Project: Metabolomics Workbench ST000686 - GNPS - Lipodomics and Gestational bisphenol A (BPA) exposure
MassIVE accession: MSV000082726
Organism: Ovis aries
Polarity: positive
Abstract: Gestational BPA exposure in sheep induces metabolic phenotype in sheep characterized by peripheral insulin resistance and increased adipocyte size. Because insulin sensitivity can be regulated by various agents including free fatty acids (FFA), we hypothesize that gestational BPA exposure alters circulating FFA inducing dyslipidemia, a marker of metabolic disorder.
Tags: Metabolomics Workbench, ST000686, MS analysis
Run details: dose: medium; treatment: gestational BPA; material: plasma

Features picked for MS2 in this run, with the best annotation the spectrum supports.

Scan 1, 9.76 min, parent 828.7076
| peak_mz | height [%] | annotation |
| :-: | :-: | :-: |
| 184.0738 | 2 | C9H12O4+• |
| 264.2667 | 1 | C18H34N+ |
| 299.2563 | 1 | C18H35O3+ |
| 313.2729 | 1 | C19H37O3+ |
| 339.2868 | 1 | C21H39O3+ |
| 507.4405 | 6 | C32H59O4+ |
| 509.4559 | 1 | C32H61O4+ |
| 522.5236 | 5 | C34H68NO2+ |
| 533.4580 | 1 | C34H61O4+ |
| 543.4373 | 1 | C35H59O4+ |
| 546.5258 | 1 | C36H68NO2+ |
| 550.5678 | 1 |  |
| 555.4423 | 1 | C36H59O4+ |
| 559.4810 | 1 |  |
| 561.4832 | 3 | C36H65O4+ |
| 563.5102 | 2 |  |
| 569.4609 | 1 |  |
| 571.4720 | 7 | C37H63O4+ |
| 583.4694 | 1 |  |
| 585.4894 | 1 | C38H65O4+ |
| 599.5034 | 19 | C39H67O4+ |
| 645.4811 | 1 |  |
| 743.4678 | 1 |  |
| 746.6334 | 1 |  |
| 768.4645 | 1 |  |
| 768.6478 | 1 | C49H86NO5+ (C3H8O lost) |
| 768.7149 | 1 |  |
| 768.7521 | 1 |  |
| 769.4808 | 2 |  |
| 769.5073 | 1 |  |
| 793.5634 | 1 |  |
| 810.5953 | 1 |  |
| 810.7657 | 4 |  |
| 811.6821 | 2 | C52H91O6+ (NH3 lost) |
| 826.0954 | 1 |  |
| 828.7106 | 100 | C52H94NO6+ (precursor) |
Annotation: The ion is C52H94NO6+. Class: Glycerolipids. (p = 0.92)

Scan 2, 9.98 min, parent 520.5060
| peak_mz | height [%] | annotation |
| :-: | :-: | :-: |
| 223.0694 | 2 |  |
| 236.2354 | 2 |  |
| 252.2693 | 9 | C17H34N+ |
| 256.2618 | 2 | C16H34NO+ |
| 264.2675 | 80 | C18H34N+ |
| 282.2782 | 11 | C18H36NO+ |
| 490.4965 | 3 | C33H64NO+ (CH2O lost) |
| 502.4957 | 8 | C34H64NO+ (H2O lost) |
| 503.3082 | 3 |  |
| 520.5076 | 100 | C34H66NO2+ (precursor) |
Annotation: [M+H-H2O]+ of Cer 18:1;O2/16:0, C34H67NO3; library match, given at the level the spectrum supports. Double-bond positions are not determined. Class: ceramide.

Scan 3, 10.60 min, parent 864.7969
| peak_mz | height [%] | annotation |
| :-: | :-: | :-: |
| 563.5022 | 9 | C36H67O4+ |
| 565.5190 | 41 | C36H69O4+ |
| 577.5193 | 44 | C37H69O4+ |
| 591.5353 | 40 | C38H71O4+ |
| 593.5508 | 1 |  |
| 605.5503 | 8 | C39H73O4+ |
| 607.5650 | 1 |  |
| 855.7439 | 2 |  |
| 864.8019 | 100 | C54H106NO6+ (precursor) |
Annotation: Ion C54H106NO6+, likely [M+NH4]+ of C54H102O6; structure open. Class: Glycerolipids. (p = 1.00)

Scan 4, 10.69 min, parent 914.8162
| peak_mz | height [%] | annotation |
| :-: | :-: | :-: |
| 203.1798 | 1 | C15H23+ |
| 264.2680 | 1 | C18H34N+ |
| 269.2275 | 1 | C20H29+ |
| 287.2373 | 2 | C20H31O+ |
| 327.2893 | 1 | C20H39O3+ |
| 341.3070 | 1 |  |
| 591.5330 | 3 | C38H71O4+ |
| 593.5485 | 19 | C38H73O4+ |
| 599.5014 | 1 | C39H67O4+ |
| 601.5157 | 1 | C39H69O4+ |
| 603.5317 | 1 | C39H71O4+ |
| 605.5485 | 3 | C39H73O4+ |
| 610.8797 | 1 |  |
| 611.8802 | 1 |  |
| 612.8812 | 1 |  |
| 613.5177 | 6 | C40H69O4+ |
| 615.5341 | 2 | C40H71O4+ |
| 617.5524 | 1 | C40H73O4+ |
| 623.5061 | 1 |  |
| 625.5110 | 1 |  |
| 627.5319 | 6 | C41H71O4+ |
| 629.5484 | 1 |  |
| 630.6146 | 2 | C42H80NO2+ |
| 632.6337 | 2 | C42H82NO2+ |
| 641.5464 | 1 | C42H73O4+ |
| 879.7758 | 1 |  |
| 896.8788 | 3 |  |
| 897.7863 | 4 | C58H105O6+ (NH3 lost) |
| 907.7694 | 11 |  |
| 914.8152 | 100 | C58H108NO6+ (precursor) |
Annotation: Lipid: TG 55:4 (C58H104O6, [M+NH4]+).

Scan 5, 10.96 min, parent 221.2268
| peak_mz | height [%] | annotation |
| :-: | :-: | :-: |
| 57.0720 | 10 |  |
| 62.9912 | 3 |  |
| 67.0547 | 23 | C5H7+ (C11H22 lost) |
| 69.0707 | 5 | C5H9+ (C11H20 lost) |
| 79.0528 | 2 |  |
| 81.0712 | 29 |  |
| 83.0852 | 5 | C6H11+ (C10H18 lost) |
| 93.0704 | 5 | C7H9+ (C9H20 lost) |
| 95.0862 | 41 | C7H11+ (C9H18 lost) |
| 97.1024 | 4 |  |
| 100.9704 | 7 |  |
| 100.9812 | 5 |  |
| 108.0912 | 4 |  |
| 109.1012 | 45 | C8H13+ (C8H16 lost) |
| 111.1164 | 5 | C8H15+ (C8H14 lost) |
| 123.1165 | 38 | C9H15+ (C7H14 lost) |
| 129.0664 | 4 |  |
| 133.1019 | 7 |  |
| 137.1314 | 13 | C10H17+ (C6H12 lost) |
| 151.1481 | 7 | C11H19+ (C5H10 lost) |
| 161.0975 | 13 |  |
| 165.1643 | 21 | C12H21+ (C4H8 lost) |
| 177.1395 | 3 |  |
| 180.9765 | 5 |  |
| 203.1143 | 5 |  |
| 221.2249 | 100 | C16H29+ (precursor) |
Annotation: The ion is C16H29+. (p = 1.00)

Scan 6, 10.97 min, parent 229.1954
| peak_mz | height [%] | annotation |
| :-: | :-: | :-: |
| 55.0562 | 2 |  |
| 55.0609 | 2 |  |
| 67.0572 | 7 |  |
| 77.0397 | 4 | C6H5+ (C11H20 lost) |
| 79.0543 | 8 | C6H7+ (C11H18 lost) |
| 81.0733 | 5 |  |
| 91.0554 | 4 |  |
| 93.0704 | 3 | C7H9+ (C10H16 lost) |
| 95.0869 | 6 |  |
| 105.0698 | 8 | C8H9+ (C9H16 lost) |
| 106.0449 | 1 |  |
| 107.0860 | 4 | C8H11+ (C9H14 lost) |
| 109.0997 | 2 |  |
| 117.0689 | 5 | C9H9+ (C8H16 lost) |
| 119.0854 | 8 | C9H11+ (C8H14 lost) |
| 121.1004 | 5 | C9H13+ (C8H12 lost) |
| 128.9574 | 1 |  |
| 129.0560 | 3 |  |
| 129.0692 | 4 | C10H9+ (C7H16 lost) |
| 130.0793 | 2 |  |
| 131.0857 | 8 | C10H11+ (C7H14 lost) |
| 133.1003 | 11 | C10H13+ (C7H12 lost) |
| 135.1162 | 8 | C10H15+ (C7H10 lost) |
| 144.0973 | 2 |  |
| 145.1005 | 12 | C11H13+ (C6H12 lost) |
| 147.1159 | 13 | C11H15+ (C6H10 lost) |
| 149.1315 | 2 | C11H17+ (C6H8 lost) |
| 159.1170 | 8 | C12H15+ (C5H10 lost) |
| 161.1338 | 1 |  |
| 169.9659 | 4 |  |
| 170.9637 | 2 |  |
| 173.1299 | 9 |  |
| 187.1459 | 2 |  |
| 201.1625 | 4 | C15H21+ (C2H4 lost) |
| 211.1410 | 2 |  |
| 229.1945 | 100 | C17H25+ (precursor) |
Annotation: The ion is C17H25+. (p = 0.91)
